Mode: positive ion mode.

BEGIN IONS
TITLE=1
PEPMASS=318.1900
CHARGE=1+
95.0858 6 C7H11+
97.0648 44 C6H9O+
99.0442 100 C5H7O2+
101.0599 15 C5H9O2+
109.0651 6 C7H9O+
111.0444 5 C6H7O2+
111.0811 4 C7H11O+
113.0601 11 C6H9O2+
115.0757 40 C6H11O2+
123.0809 6 C8H11O+
125.0600 8 C7H9O2+
127.0760 5 C7H11O2+
141.0918 8 C8H13O2+
143.0708 6 C7H11O3+
157.0865 59 C8H13O3+
169.0861 9 C9H13O3+
301.1657 5 C15H25O6+ loss of NH3
318.1928 27 C15H28NO6+ (precursor)
END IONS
Ion C15H28NO6+, likely [M+NH4]+ of C15H24O6; structure open. RT = 108 s

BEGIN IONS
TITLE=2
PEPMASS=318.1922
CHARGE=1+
95.0854 6 C7H11+
97.0650 46 C6H9O+
99.0442 100 C5H7O2+
101.0600 17 C5H9O2+
109.0653 6 C7H9O+
111.0442 7 C6H7O2+
111.0807 4
113.0599 9 C6H9O2+
115.0757 35 C6H11O2+
123.0811 7 C8H11O+
125.0601 6 C7H9O2+
127.0762 4
137.0968 6 C9H13O+
141.0913 7 C8H13O2+
145.0503 5 C6H9O4+
157.0866 40 C8H13O3+
169.0869 6 C9H13O3+
318.1927 9 C15H28NO6+ (precursor)
END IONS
The ion is C15H28NO6+. RT = 121 s

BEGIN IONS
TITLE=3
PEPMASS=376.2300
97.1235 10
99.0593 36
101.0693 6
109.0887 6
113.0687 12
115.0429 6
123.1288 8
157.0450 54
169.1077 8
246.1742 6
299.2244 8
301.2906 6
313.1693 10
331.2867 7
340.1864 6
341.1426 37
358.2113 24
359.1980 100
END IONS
Not annotated. RT = 99 s

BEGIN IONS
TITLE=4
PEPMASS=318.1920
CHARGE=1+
95.0856 6 C7H11+
97.0649 42 C6H9O+
99.0442 100 C5H7O2+
101.0598 11 C5H9O2+
109.0650 6 C7H9O+
109.1013 3
111.0442 4 C6H7O2+
113.0600 9 C6H9O2+
115.0757 39 C6H11O2+
123.0810 7 C8H11O+
125.0604 5 C7H9O2+
141.0916 9 C8H13O2+
145.0503 5 C6H9O4+
157.0865 43 C8H13O3+
165.0923 3
169.0868 5 C9H13O3+
203.0923 4
318.1920 10 C15H28NO6+ (precursor)
END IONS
The ion is C15H28NO6+. RT = 74 s

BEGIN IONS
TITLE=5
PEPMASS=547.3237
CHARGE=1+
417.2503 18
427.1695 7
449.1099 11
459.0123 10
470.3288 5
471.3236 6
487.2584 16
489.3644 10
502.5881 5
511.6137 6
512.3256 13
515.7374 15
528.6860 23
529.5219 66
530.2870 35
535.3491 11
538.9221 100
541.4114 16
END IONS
Not annotated. RT = 128 s

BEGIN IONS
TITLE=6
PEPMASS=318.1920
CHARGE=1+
95.0858 8 C7H11+
97.0649 45 C6H9O+
99.0442 100 C5H7O2+
101.0600 17 C5H9O2+
109.0651 6 C7H9O+
111.0443 6 C6H7O2+
113.0600 9 C6H9O2+
115.0757 35 C6H11O2+
123.0809 7 C8H11O+
125.0602 5 C7H9O2+
127.0756 4 C7H11O2+
137.0964 5 C9H13O+
141.0916 7 C8H13O2+
145.0504 5 C6H9O4+
157.0864 37 C8H13O3+
169.0865 5 C9H13O3+
301.1679 4
318.1924 11 C15H28NO6+ (precursor)
END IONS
The ion is C15H28NO6+. RT = 61 s

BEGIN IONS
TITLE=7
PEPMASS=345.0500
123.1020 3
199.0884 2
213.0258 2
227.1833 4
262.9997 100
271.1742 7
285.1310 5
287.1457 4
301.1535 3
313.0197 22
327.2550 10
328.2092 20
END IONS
No annotation. RT = 159 s

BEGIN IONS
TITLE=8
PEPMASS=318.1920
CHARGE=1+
95.0857 5 C7H11+
97.0650 40 C6H9O+
99.0443 100 C5H7O2+
101.0600 15 C5H9O2+
109.0650 7 C7H9O+
109.1020 4
111.0813 4 C7H11O+
113.0601 10 C6H9O2+
115.0758 36 C6H11O2+
123.0811 10 C8H11O+
125.0601 6 C7H9O2+
127.0755 4 C7H11O2+
141.0913 8 C8H13O2+
145.0502 7 C6H9O4+
157.0866 42 C8H13O3+
169.0862 6 C9H13O3+
203.0907 4
318.1938 7 C15H28NO6+ (precursor)
END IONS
The ion is C15H28NO6+. RT = 49 s

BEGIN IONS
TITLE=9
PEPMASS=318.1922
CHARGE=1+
95.0855 6 C7H11+
97.0649 44 C6H9O+
99.0442 100 C5H7O2+
101.0600 17 C5H9O2+
109.0651 5 C7H9O+
111.0445 4
113.0599 11 C6H9O2+
115.0757 37 C6H11O2+
123.0813 8 C8H11O+
125.0600 5 C7H9O2+
127.0755 5 C7H11O2+
141.0913 8 C8H13O2+
143.0714 4
145.0500 4 C6H9O4+
157.0864 39 C8H13O3+
165.0916 4
169.0865 7 C9H13O3+
318.1918 11 C15H28NO6+ (precursor)
END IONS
Ion C15H28NO6+, likely [M+NH4]+ of C15H24O6; structure open. RT = 95 s

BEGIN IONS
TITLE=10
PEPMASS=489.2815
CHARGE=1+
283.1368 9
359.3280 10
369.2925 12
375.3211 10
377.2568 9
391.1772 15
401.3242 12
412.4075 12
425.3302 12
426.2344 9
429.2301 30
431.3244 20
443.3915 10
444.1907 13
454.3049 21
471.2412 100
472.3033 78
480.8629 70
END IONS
No annotation. RT = 44 s

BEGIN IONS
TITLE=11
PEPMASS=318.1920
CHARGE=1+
95.0857 6 C7H11+
97.0649 47 C6H9O+
99.0441 100 C5H7O2+
101.0598 16 C5H9O2+
109.0650 5 C7H9O+
111.0446 4 C6H7O2+
113.0600 11 C6H9O2+
115.0756 35 C6H11O2+
123.0809 8 C8H11O+
125.0601 4 C7H9O2+
127.0757 5 C7H11O2+
137.0970 4 C9H13O+
141.0914 6 C8H13O2+
145.0503 5 C6H9O4+
157.0865 39 C8H13O3+
169.0865 6 C9H13O3+
203.0928 5 C9H15O5+
318.1923 9 C15H28NO6+ (precursor)
END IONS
Ion C15H28NO6+, likely [M+NH4]+ of C15H24O6; structure open. RT = 87 s

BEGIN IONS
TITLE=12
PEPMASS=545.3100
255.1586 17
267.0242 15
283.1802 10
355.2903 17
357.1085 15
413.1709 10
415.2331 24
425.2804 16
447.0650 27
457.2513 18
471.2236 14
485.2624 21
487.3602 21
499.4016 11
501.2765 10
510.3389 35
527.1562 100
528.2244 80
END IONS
Not annotated. RT = 71 s

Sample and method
Acquired on: LTQ Velos ETD
Preparation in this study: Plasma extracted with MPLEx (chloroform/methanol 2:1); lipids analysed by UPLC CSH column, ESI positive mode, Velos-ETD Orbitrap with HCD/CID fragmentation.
Run details: method: LC-MS/MS lipidomics, positive mode; run type: pooled QC
Title: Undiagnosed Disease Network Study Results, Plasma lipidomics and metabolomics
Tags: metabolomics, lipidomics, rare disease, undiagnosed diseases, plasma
